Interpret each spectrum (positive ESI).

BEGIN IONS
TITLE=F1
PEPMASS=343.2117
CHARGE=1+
179.107 100 C11H15O2+ (loss of C7H16O4)
139.075 69 C8H11O2+
221.154 68 C14H21O2+ (loss of C4H10O4)
251.128 66
205.122 62
289.180 61 C18H25O3+ (loss of 3 H2O)
217.159 60 C15H21O+ (loss of C3H10O5)
149.096 54 C10H13O+ (loss of C8H18O5)
195.138 51 C12H19O2+ (loss of C6H12O4)
245.154 48 C16H21O2+ (loss of C2H10O4)
END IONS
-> Composition C18H31O6+; not identified further. Retention time: 5.6 min.

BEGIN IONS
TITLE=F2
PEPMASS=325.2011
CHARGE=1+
149.096 100 C10H13O+ (loss of C8H16O4)
217.159 95 C15H21O+ (loss of C3H8O4)
107.086 89 C8H11+
205.123 80 C13H17O2+ (loss of C5H12O3)
179.107 78 C11H15O2+ (loss of C7H14O3)
289.180 75 C18H25O3+ (loss of 2 H2O)
159.117 74 C12H15+ (loss of C6H14O5)
307.155 72
187.112 64
233.117 60
END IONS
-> Composition C18H29O5+; not identified further. Retention time: 5.6 min.

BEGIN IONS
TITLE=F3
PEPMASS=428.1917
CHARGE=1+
393.156 100 C20H25O8+ (loss of H2O + NH3)
375.145 69 C20H23O7+ (loss of 2 H2O + NH3)
347.150 67 C19H23O6+ (loss of CH7NO3)
365.161 51
411.162 49
329.140 45 C19H21O5+ (loss of CH9NO4)
375.183 45
393.194 39
329.176 33
301.145 33 C18H21O4+ (loss of C2H9NO5)
END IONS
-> Likely formula C20H26O9 ([M+NH4]+, ion C20H30NO9+). Retention time: 5.7 min.

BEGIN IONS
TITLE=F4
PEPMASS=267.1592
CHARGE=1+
203.143 100 C14H19O+ (loss of CH2O2 + H2O)
121.101 65 C9H13+ (loss of C6H10O4)
249.149 51 C15H21O3+ (loss of H2O)
231.138 49 C15H19O2+ (loss of 2 H2O)
221.154 39 C14H21O2+ (loss of CH2O2)
149.096 21 C10H13O+ (loss of C5H10O3)
107.086 20 C8H11+ (loss of C7H12O4)
161.096 19 C11H13O+ (loss of C4H10O3)
165.091 19 C10H13O2+ (loss of C5H10O2)
175.148 18 C13H19+ (loss of C2H4O4)
END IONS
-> Composition C15H23O4+; not identified further. Class: Prenol lipids. Retention time: 5.7 min.

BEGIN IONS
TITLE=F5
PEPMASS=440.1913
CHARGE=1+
405.155 100 C21H25O8+ (loss of H2O + NH3)
359.149 66 C20H23O6+ (loss of CH7NO3)
387.144 62 C21H23O7+ (loss of 2 H2O + NH3)
423.165 60 C21H27O9+ (loss of NH3)
377.160 45 C20H25O7+ (loss of CH5NO2)
341.139 41 C20H21O5+ (loss of CH9NO4)
387.182 38
313.144 37 C19H21O4+ (loss of C2H9NO5)
405.195 27
341.176 26
END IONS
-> Likely formula C21H26O9 ([M+NH4]+, ion C21H30NO9+). Retention time: 5.3 min.

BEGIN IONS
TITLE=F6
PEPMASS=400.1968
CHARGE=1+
365.160 100 C19H25O7+ (loss of H2O + NH3)
347.149 75 C19H23O6+ (loss of 2 H2O + NH3)
319.154 61 C18H23O5+ (loss of CH7NO3)
301.144 51 C18H21O4+ (loss of CH9NO4)
383.171 40 C19H27O8+ (loss of NH3)
365.122 40
329.139 35 C19H21O5+ (loss of H9NO3)
337.165 33 C18H25O6+ (loss of CH5NO2)
337.128 31 C17H21O7+ (loss of C2H9NO)
273.149 29 C17H21O3+ (loss of C2H9NO5)
END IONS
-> Likely formula C19H26O8 ([M+NH4]+, ion C19H30NO8+). Retention time: 5.5 min.

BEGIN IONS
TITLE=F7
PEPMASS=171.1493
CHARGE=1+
171.149 100 precursor
89.071 76 C3H9N2O+ (loss of C6H10)
83.086 13 C6H11+ (loss of C3H8N2O)
END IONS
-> Likely formula C9H18N2O ([M+H]+, ion C9H19N2O+). Retention time: 5.6 min.
Possible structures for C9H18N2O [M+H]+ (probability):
  2-amino-N-cyclohexylpropanamide, CC(N)C(=O)NC1CCCCC1: 0.08
  2-(methylamino)-N-(1-methylcyclopentyl)acetamide, CNCC(=O)NC1(C)CCCC1: 0.04
  1-Cyclohexyl-3-ethylurea, CCNC(=O)NC1CCCCC1: 0.04
  not listed: 0.84

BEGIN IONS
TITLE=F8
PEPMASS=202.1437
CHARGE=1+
170.118 100 C9H16NO2+ (loss of CH4O)
125.096 53 C8H13O+ (loss of C2H7NO2)
97.101 37 C7H13+ (loss of C3H7NO3)
107.086 32 C8H11+ (loss of C2H9NO3)
135.081 24 C9H11O+ (loss of CH9NO2)
153.091 22 C9H13O2+ (loss of CH7NO)
142.123 16 C8H16NO+ (loss of C2H4O2)
152.107 12 C9H14NO+ (loss of CH6O2)
83.086 11 C6H11+ (loss of C4H9NO3)
124.112 10 C8H14N+ (loss of C2H6O3)
END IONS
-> Composition C10H20NO3+; not identified further. Retention time: 5.6 min.

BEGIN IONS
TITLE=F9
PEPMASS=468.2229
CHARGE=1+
415.176 100 C23H27O7+ (loss of 2 H2O + NH3)
433.194 99
369.170 74 C22H25O5+ (loss of CH9NO4)
387.182 72 C22H27O6+ (loss of CH7NO3)
433.146 66
387.143 59 C21H23O7+ (loss of C2H11NO2)
397.163 51
451.158 49
451.211 48
341.176 45 C21H25O4+ (loss of C2H9NO5)
END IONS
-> Likely formula C23H30O9 ([M+NH4]+, ion C23H34NO9+). Retention time: 5.8 min.

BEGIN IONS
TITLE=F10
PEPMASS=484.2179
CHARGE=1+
449.182 100 C23H29O9+ (loss of H2O + NH3)
431.166 79
403.176 65 C22H27O7+ (loss of CH7NO3)
385.165 54 C22H25O6+ (loss of CH9NO4)
413.153 41
357.170 36 C21H25O5+ (loss of C2H9NO5)
467.196 34
371.149 32 C21H23O6+ (loss of C2H11NO4)
367.154 28 C22H23O5+ (loss of CH11NO5)
339.159 28 C21H23O4+ (loss of C2H11NO6)
END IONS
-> Composition C23H34NO10+; not identified further. Retention time: 5.8 min.

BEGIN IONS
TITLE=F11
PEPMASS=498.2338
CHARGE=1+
99.044 100 C5H7O2+
445.190 84
399.181 73 C23H27O6+ (loss of CH9NO4)
463.208 71
463.156 67
427.173 61
417.200 58 C19H31NO9+•
417.144 51
381.170 42 C23H25O5+ (loss of CH11NO5)
353.176 40 C22H25O4+ (loss of C2H11NO6)
END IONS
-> Composition C24H36NO10+; not identified further. Retention time: 5.7 min.

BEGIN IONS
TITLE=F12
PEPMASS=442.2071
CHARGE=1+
407.171 100 C21H27O8+ (loss of H2O + NH3)
389.160 84 C21H25O7+ (loss of 2 H2O + NH3)
361.165 68 C20H25O6+ (loss of CH7NO3)
343.155 59 C20H23O5+ (loss of CH9NO4)
379.176 41 C20H27O7+ (loss of CH5NO2)
425.187 41
371.149 35 C21H23O6+ (loss of H9NO3)
315.159 34 C19H23O4+ (loss of C2H9NO5)
347.150 31 C19H23O6+ (loss of C2H9NO3)
301.144 29 C18H21O4+ (loss of C3H11NO5)
END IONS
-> Likely formula C21H28O9 ([M+NH4]+, ion C21H32NO9+). Retention time: 5.8 min.

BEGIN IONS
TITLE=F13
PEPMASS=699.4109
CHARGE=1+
155.107 100 C9H15O2+
681.401 87 C40H57O9+ (loss of H2O)
181.122 80 C11H17O2+
137.096 59 C9H13O+
95.086 59 C7H11+
97.065 52 C6H9O+
163.112 52 C11H15O+
109.065 51 C7H9O+
107.086 49 C8H11+
663.391 46 C40H55O8+ (loss of 2 H2O)
END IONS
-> Best ion formula, uncertain: C40H59O10+. Retention time: 5.8 min.

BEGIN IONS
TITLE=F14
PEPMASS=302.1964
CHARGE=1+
267.159 100 C15H23O4+ (loss of H2O + NH3)
249.149 60 C15H21O3+ (loss of 2 H2O + NH3)
203.143 58 C14H19O+ (loss of CH9NO4)
221.154 42 C14H21O2+ (loss of CH7NO3)
165.091 23 C10H13O2+ (loss of C5H15NO3)
231.138 20 C15H19O2+ (loss of H9NO3)
211.097 17
175.148 12 C13H19+ (loss of C2H9NO5)
181.122 11 C11H17O2+ (loss of C4H11NO3)
109.065 8 C7H9O+ (loss of C8H19NO4)
END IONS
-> Composition C15H28NO5+; not identified further. Retention time: 5.7 min.

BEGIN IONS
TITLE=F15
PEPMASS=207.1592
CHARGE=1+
89.060 100 C4H9O2+ (loss of C6H14O2)
133.086 14 C6H13O3+ (loss of C4H10O)
101.096 10 C6H13O+ (loss of C4H10O3)
151.097 9 C6H15O4+ (loss of C4H8)
83.086 7 C6H11+ (loss of C4H12O4)
145.122 3
107.070 3
END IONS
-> Composition C10H23O4+; not identified further. Retention time: 5.4 min.

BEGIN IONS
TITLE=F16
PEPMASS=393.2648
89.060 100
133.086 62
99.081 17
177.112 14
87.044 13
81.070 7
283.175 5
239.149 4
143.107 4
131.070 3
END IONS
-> No annotation. Retention time: 5.8 min.

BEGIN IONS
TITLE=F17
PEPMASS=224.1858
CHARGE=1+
89.060 100 C4H9O2+ (loss of C6H17NO2)
207.159 41 C10H23O4+ (loss of NH3)
151.097 39 C6H15O4+ (loss of C4H11N)
133.086 36
145.122 15 C8H17O2+ (loss of C2H9NO2)
101.096 13 C6H13O+ (loss of C4H13NO3)
83.086 6 C6H11+ (loss of C4H15NO4)
107.070 4
END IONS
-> C10H22O4, seen as [M+NH4]+; assigned to Triethylene glycol monobutyl ether, CCCCOCCOCCOCCO. Class: Organooxygen compounds. Retention time: 5.4 min.
Possible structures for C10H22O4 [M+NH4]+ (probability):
  Triethylene glycol monobutyl ether, CCCCOCCOCCOCCO: 0.96
  not listed: 0.04

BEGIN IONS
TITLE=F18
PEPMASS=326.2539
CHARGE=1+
117.091 100 C6H13O2+
309.227 46 C15H33O6+ (loss of NH3)
175.133 33 C9H19O3+ (loss of C6H17NO3)
309.133 22
291.123 17
263.128 12
245.117 9
291.159 9
193.144 7 C9H21O4+ (loss of C6H15NO2)
233.175 7 C12H25O4+ (loss of C3H11NO2)
END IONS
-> Likely formula C15H32O6 ([M+NH4]+, ion C15H36NO6+). Class: Organooxygen compounds. Retention time: 5.6 min.

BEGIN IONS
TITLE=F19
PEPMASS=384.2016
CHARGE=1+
89.060 100 C4H9O2+
133.086 61 C6H13O3+
349.166 60 C19H25O6+ (loss of H2O + NH3)
331.155 42 C19H23O5+ (loss of 2 H2O + NH3)
349.128 39
303.160 39 C18H23O4+ (loss of CH7NO3)
367.177 35
367.139 30
321.171 25 C18H25O5+ (loss of CH5NO2)
285.149 24 C18H21O3+ (loss of CH9NO4)
END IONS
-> Likely formula C19H26O7 ([M+NH4]+, ion C19H30NO7+). Retention time: 5.9 min.

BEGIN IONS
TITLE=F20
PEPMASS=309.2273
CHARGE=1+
117.091 100 C6H13O2+ (loss of C9H20O4)
175.133 19 C9H19O3+ (loss of C6H14O3)
291.130 11
291.161 11
273.149 9
245.118 8
309.225 8 precursor
81.070 8 C6H9+
203.107 8
99.081 7 C6H11O+
END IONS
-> Likely formula C15H32O6 ([M+H]+, ion C15H33O6+). Retention time: 5.6 min.

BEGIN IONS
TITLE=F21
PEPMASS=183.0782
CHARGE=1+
98.984 100 H4O4P+ (loss of C6H12)
127.015 37 C2H8O4P+ (loss of C4H8)
155.047 12 C4H12O4P+ (loss of C2H4)
END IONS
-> C6H15O4P, seen as [M+H]+; assigned to Triethyl phosphate, CCOP(=O)(OCC)OCC. Class: Organic phosphoric acids and derivatives. Retention time: 5.5 min.
Possible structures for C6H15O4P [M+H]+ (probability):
  Triethyl phosphate, CCOP(=O)(OCC)OCC: 0.98
  not listed: 0.02

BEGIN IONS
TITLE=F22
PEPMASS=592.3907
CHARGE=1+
89.060 100 C4H9O2+
133.086 64 C6H13O3+
99.081 33 C6H11O+
575.364 23 C26H55O13+ (loss of NH3)
87.044 19 C4H7O2+
177.112 18 C8H17O4+
187.133 12 C10H19O3+
81.070 10 C6H9+
143.107 6 C8H15O2+
99.044 5 C5H7O2+
END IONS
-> Likely formula C26H54O13 ([M+NH4]+, ion C26H58NO13+). Retention time: 5.4 min.

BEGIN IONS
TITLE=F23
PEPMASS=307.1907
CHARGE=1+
107.086 100 C8H11+
159.117 83 C12H15+ (loss of C6H12O4)
149.096 78 C10H13O+ (loss of C8H14O3)
187.112 70 C13H15O+ (loss of C5H12O3)
205.122 67 C13H17O2+ (loss of C5H10O2)
121.101 63 C9H13+ (loss of C9H14O4)
289.181 59 C18H25O3+ (loss of H2O)
271.170 57 C18H23O2+ (loss of 2 H2O)
135.081 55 C9H11O+ (loss of C9H16O3)
243.175 52 C17H23O+ (loss of CH2O2 + H2O)
END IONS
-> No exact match. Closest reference: Damsin, C=C1C(=O)OC2C1CCC(C)C1CCC(=O)C12C ([M+H]+ 249.1485), shifted by +58.0419 (+C3H6O). So [M+H]+ of C18H26O4. The scaffold is a hypothesis. Retention time: 5.5 min.

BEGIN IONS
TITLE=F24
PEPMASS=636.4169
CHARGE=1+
89.060 100 C4H9O2+
133.086 74 C6H13O3+
99.081 23 C6H11O+
177.112 19 C8H17O4+
87.044 16 C4H7O2+
619.391 16 C28H59O14+ (loss of NH3)
81.070 6 C6H9+
143.107 6 C8H15O2+
131.070 5 C6H11O3+
195.123 4
END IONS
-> Likely formula C28H58O14 ([M+NH4]+, ion C28H62NO14+). Retention time: 5.5 min.

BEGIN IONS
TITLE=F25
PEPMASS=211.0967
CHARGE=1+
149.060 100 C9H9O2+ (loss of C2H6O2)
105.034 64 C7H5O+ (loss of C4H10O3)
107.086 10 C8H11+ (loss of C3H4O4)
95.049 6 C6H7O+ (loss of C5H8O3)
105.070 5 C8H9+ (loss of C3H6O4)
175.148 5
135.117 3
193.159 3
99.044 3
133.101 2
END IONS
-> Likely formula C11H14O4 ([M+H]+, ion C11H15O4+). Class: Benzene and substituted derivatives. Retention time: 5.8 min.
Possible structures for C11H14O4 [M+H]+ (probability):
  2-(2-Hydroxyethoxy)ethyl benzoate, O=C(OCCOCCO)c1ccccc1: 0.37
  not listed: 0.63

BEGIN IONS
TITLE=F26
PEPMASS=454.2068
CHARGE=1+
419.171 100 C22H27O8+ (loss of H2O + NH3)
401.160 86 C22H25O7+ (loss of 2 H2O + NH3)
373.165 67 C21H25O6+ (loss of CH7NO3)
355.154 60 C21H23O5+ (loss of CH9NO4)
437.190 53
419.129 40
327.159 39 C20H23O4+ (loss of C2H9NO5)
391.176 39 C21H27O7+ (loss of CH5NO2)
383.149 36 C22H23O6+ (loss of H9NO3)
373.127 30
END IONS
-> Likely formula C22H28O9 ([M+NH4]+, ion C22H32NO9+). Class: Prenol lipids. Retention time: 5.3 min.

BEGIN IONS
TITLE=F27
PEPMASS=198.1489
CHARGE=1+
198.149 100 precursor
180.138 61 C11H18NO+ (loss of H2O)
152.144 20 C10H18N+ (loss of CH2O2)
136.022 7
179.994 6
110.097 5 C7H12N+ (loss of C4H8O2)
109.101 4 C8H13+ (loss of C3H7NO2)
170.154 3 C10H20NO+ (loss of CO)
138.091 3 C8H12NO+ (loss of C3H8O)
137.096 2 C9H13O+ (loss of C2H7NO)
END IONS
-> Composition C11H20NO2+; not identified further. Retention time: 5.6 min.

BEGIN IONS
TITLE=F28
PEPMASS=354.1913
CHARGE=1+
337.165 100 C18H25O6+ (loss of NH3)
319.154 48 C18H23O5+ (loss of H2O + NH3)
301.143 35 C18H21O4+ (loss of 2 H2O + NH3)
273.148 27 C17H21O3+ (loss of CH7NO3)
337.128 22
275.164 20 C17H23O3+ (loss of CH5NO3)
255.138 20 C17H19O2+ (loss of CH9NO4)
319.118 20
259.133 15 C16H19O3+ (loss of C2H9NO3)
354.192 15 precursor
END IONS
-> Composition C18H28NO6+; not identified further. Retention time: 5.4 min.

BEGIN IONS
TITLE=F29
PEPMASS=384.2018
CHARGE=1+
349.165 100 C19H25O6+ (loss of H2O + NH3)
349.128 95
331.154 78 C19H23O5+ (loss of 2 H2O + NH3)
367.138 73
303.159 64 C18H23O4+ (loss of CH7NO3)
367.176 60 C19H27O7+ (loss of NH3)
303.123 54 C17H19O5+ (loss of C2H11NO2)
321.134 52 C17H21O6+ (loss of C2H9NO)
285.149 46 C18H21O3+ (loss of CH9NO4)
331.117 38
END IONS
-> Likely formula C19H26O7 ([M+NH4]+, ion C19H30NO7+). Retention time: 5.5 min.

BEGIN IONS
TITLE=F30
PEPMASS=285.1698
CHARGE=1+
181.122 100 C11H17O2+ (loss of C4H8O3)
203.143 69 C14H19O+ (loss of CH6O4)
249.149 58 C15H21O3+ (loss of 2 H2O)
221.154 52 C14H21O2+ (loss of CH2O2 + H2O)
211.097 50 C11H15O4+ (loss of C4H10O)
231.138 48 C15H19O2+ (loss of 3 H2O)
165.091 47 C10H13O2+ (loss of C5H12O3)
121.101 43 C9H13+ (loss of C6H12O5)
267.159 30 C15H23O4+ (loss of H2O)
183.102 29 C10H15O3+ (loss of C5H10O2)
END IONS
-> Composition C15H25O5+; not identified further. Retention time: 5.7 min.

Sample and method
Source given for the study: environmental samples
Instrument: Q Exactive
Study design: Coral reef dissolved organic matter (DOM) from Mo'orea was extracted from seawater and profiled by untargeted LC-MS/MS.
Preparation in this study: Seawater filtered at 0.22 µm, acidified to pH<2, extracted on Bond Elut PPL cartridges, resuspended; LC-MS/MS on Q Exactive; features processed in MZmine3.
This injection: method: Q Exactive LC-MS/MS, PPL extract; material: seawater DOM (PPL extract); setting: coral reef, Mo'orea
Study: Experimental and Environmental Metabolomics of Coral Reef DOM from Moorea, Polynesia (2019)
